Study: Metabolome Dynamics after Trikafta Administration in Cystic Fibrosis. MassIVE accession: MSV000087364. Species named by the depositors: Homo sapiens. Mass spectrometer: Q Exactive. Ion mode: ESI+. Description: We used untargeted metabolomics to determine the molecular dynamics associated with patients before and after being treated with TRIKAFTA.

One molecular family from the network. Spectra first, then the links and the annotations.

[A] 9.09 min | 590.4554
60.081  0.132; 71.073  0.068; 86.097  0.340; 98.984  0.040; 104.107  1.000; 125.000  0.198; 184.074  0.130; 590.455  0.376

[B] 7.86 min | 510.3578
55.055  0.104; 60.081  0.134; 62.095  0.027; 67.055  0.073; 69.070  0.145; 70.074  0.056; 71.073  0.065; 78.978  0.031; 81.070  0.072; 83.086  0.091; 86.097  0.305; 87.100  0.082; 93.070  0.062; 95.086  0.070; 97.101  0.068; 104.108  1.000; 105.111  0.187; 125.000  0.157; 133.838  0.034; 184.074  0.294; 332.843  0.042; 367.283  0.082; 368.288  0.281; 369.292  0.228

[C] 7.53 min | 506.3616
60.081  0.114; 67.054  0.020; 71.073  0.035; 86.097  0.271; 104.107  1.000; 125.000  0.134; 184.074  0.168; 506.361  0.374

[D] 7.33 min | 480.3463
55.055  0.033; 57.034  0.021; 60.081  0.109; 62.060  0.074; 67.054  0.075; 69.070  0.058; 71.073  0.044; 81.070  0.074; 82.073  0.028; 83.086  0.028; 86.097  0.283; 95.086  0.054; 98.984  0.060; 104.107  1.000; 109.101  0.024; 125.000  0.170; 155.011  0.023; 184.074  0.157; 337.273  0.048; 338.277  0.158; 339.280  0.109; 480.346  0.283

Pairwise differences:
A vs C: delta m/z 84.094, +C6H12
C vs D: delta m/z 26.015, +C2H2
B vs D: delta m/z 30.012, +CH2O

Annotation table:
C: Ion C26H53NO6P+, likely [M+H]+ of C26H52NO6P; structure open. Class: Glycerophospholipids.
A: Peaks explained: 184.074 C5H15NO4P+, 125.000 C2H6O4P+, 104.107 C5H14NO+, 98.984 H4O4P+, 86.097 C5H12N+, 60.081 C3H10N+. Ion formula C32H65NO6P+; adduct and structure open.
D: Fragments: 104.107 C5H14NO+, 86.097 C5H12N+. Ion formula C24H51NO6P+; adduct and structure open. Class: Glycerophospholipids.
B: The ion is best explained as C25H53NO7P+.
